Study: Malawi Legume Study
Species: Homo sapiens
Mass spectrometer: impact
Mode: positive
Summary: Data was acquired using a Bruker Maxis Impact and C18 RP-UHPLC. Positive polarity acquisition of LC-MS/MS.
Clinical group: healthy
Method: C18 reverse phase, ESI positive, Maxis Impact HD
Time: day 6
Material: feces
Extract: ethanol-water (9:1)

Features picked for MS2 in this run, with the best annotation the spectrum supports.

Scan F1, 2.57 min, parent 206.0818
117.065 3
118.066 20 C8H8N+ from *c1c[nH]c2ccccc12
130.066 45 C9H8N+ indolylmethyl (quinolinium)
131.073 7
132.079 8
143.071 3
144.077 4
146.059 14 C9H8NO+ loss of C2H4O2
160.075 60 C10H10NO+ loss of CH2O2
161.078 7
170.061 14 C11H8NO+ loss of 2 H2O
188.070 52 C11H10NO2+ loss of H2O
189.073 7
206.081 100 precursor
What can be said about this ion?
[M+H]+, C11H11NO3, O=C(O)C(O)Cc1c[nH]c2ccccc12, Indolelactic acid [level 2]. Compound class: Organoheterocyclic compounds > Indoles and derivatives.

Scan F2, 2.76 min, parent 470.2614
84.044 11 C4H6NO+
86.093 7
101.071 37 C4H9N2O+
102.073 5
132.102 12 C6H14NO2+
183.113 30 C9H15N2O2+
197.127 8
211.108 14 C10H15N2O3+
228.136 6
229.155 6 C11H21N2O3+
242.150 13 C11H20N3O3+
243.135 36 C11H19N2O4+
260.161 31 C11H22N3O4+
311.169 8
339.167 100 C15H23N4O5+
340.170 13
452.250 9 C21H34N5O6+ loss of H2O
470.259 19 precursor
Identity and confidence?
Likely formula C21H35N5O7 ([M+H]+, ion C21H36N5O7+). Likely class: Polypeptides. Estimated probability 0.97.
Ranked candidates for C21H35N5O7 [M+H]+: CC(C)CC(NC(=O)C(CCC(N)=O)NC(=O)C(NC(=O)C1CCC(=O)N1)C(C)C)C(=O)O (in silico) 0.12; CCC(C)C(NC(=O)C(CCC(N)=O)NC(=O)C(NC(=O)C1CCC(=O)N1)C(C)C)C(=O)O (in silico) 0.07; other 0.81

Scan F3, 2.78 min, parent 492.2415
86.097 15 C5H12N+
88.122 14
129.103 33 C6H13N2O+
173.128 68 C8H17N2O2+
185.129 16 C9H17N2O2+
201.122 39
217.085 21
242.155 14 C16H20NO+
244.061 15
350.159 20
376.202 22
379.156 58 C15H24N4NaO6+
395.233 14
396.220 14 C16H31N5NaO5+ loss of C5H4O2
469.172 15
472.214 16
486.277 14
492.239 100 precursor
Which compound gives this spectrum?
Likely formula C21H35N5O7 ([M+Na]+, ion C21H35N5NaO7+). Likely class: Polypeptides. This ion alone may not settle the call. Estimated probability 0.90.

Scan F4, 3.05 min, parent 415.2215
107.049 10 C7H7O+
132.077 3
137.059 35 C8H9O2+
138.062 3
149.058 3
179.069 3 C10H11O3+
220.132 22 C13H18NO2+
221.134 3
237.123 3 C12H17N2O3+
237.160 35 C13H21N2O2+
238.162 6
250.143 32 C14H20NO3+
251.145 3
267.171 25 C14H23N2O3+
268.170 3 C18H22NO+
393.135 3
413.244 3
415.222 100 precursor
Best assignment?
Likely formula C23H30N2O5 ([M+H]+, ion C23H31N2O5+). Likely class: Phenols. Estimated probability 0.96.
Ranked candidates for C23H30N2O5 [M+H]+: COc1cc(CCC(=O)NCCCCNC(=O)CCc2ccc(O)cc2)ccc1O (in silico) 0.20; other 0.80

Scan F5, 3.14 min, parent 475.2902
120.079 13
219.150 7 C13H19N2O+
229.156 100 C11H21N2O3+
230.157 12
247.144 6 C14H19N2O2+
376.208 4
What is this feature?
Likely formula C25H38N4O5 ([M+H]+, ion C25H39N4O5+). Estimated probability 0.95.
Ranked candidates for C25H38N4O5 [M+H]+: CCC(C)C(NC(=O)C1CCCN1C(=O)C(Cc1ccccc1)NC(=O)C(N)C(C)C)C(=O)O (in silico) 0.12; CC(C)CC(NC(=O)C1CCCN1C(=O)C(Cc1ccccc1)NC(=O)C(N)C(C)C)C(=O)O (in silico) 0.05; other 0.83

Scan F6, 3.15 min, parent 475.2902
120.079 9
219.146 6 C8H19N4O3+
229.154 100 C11H21N2O3+
230.159 11
247.145 10 C14H19N2O2+
475.293 11 precursor
Which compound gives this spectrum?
Ion formula C25H39N4O5+; adduct and structure open. Estimated probability 1.00.

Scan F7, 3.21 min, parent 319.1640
134.060 15 C8H8NO+
136.073 7
148.076 69 C9H10NO+
149.081 21
166.086 100 C9H12NO2+
167.090 10
176.071 9 C10H10NO2+
194.081 86 C10H12NO3+
195.082 15
259.140 14
273.159 23 C16H21N2O2+ loss of CH2O2
274.161 10
291.169 40 C16H23N2O3+ loss of CO
292.172 11
301.154 66 C17H21N2O3+ loss of H2O
302.154 11
303.163 7
319.166 71 precursor
Annotation?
Likely formula C17H22N2O4 ([M+H]+, ion C17H23N2O4+). Estimated probability 0.94.

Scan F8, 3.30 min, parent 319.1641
134.056 10
135.067 6
136.073 6
148.075 88 C9H10NO+
149.081 19
166.086 85 C9H12NO2+
167.089 7
176.069 10 C10H10NO2+
178.080 8
194.081 100 C10H12NO3+
259.143 6 C15H19N2O2+ loss of C2H4O2
273.159 36 C16H21N2O2+ loss of CH2O2
274.157 14
291.165 21
292.175 6
301.152 65
302.160 13
319.161 43
What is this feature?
Likely formula C17H22N2O4 ([M+H]+, ion C17H23N2O4+). Estimated probability 0.95.

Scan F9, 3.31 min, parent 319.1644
124.072 8
132.079 11
134.058 10
135.070 7
148.076 72 C9H10NO+
166.085 100 C9H12NO2+
167.085 12
176.071 7 C10H10NO2+
194.082 100 C10H12NO3+
195.084 14
259.144 6 C15H19N2O2+ loss of C2H4O2
273.159 26 C16H21N2O2+ loss of CH2O2
274.163 7
291.166 9
301.154 71 C17H21N2O3+ loss of H2O
302.156 15
317.152 7
319.163 59 precursor
Annotation?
Likely formula C17H22N2O4 ([M+H]+, ion C17H23N2O4+). Estimated probability 0.94.

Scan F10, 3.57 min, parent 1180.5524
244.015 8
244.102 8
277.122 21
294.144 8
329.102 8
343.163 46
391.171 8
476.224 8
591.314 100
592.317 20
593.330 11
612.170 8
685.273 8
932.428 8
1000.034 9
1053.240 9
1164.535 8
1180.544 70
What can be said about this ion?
Unassigned.

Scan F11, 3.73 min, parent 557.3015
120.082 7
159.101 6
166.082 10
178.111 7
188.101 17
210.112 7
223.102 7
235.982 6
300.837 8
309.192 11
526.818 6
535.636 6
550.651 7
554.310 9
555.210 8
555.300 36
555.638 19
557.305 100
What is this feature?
Unassigned.

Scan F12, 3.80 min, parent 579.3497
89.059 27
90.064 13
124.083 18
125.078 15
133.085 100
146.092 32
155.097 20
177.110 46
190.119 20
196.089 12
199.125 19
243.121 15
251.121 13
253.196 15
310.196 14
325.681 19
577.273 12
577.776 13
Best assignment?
No confident match or formula.
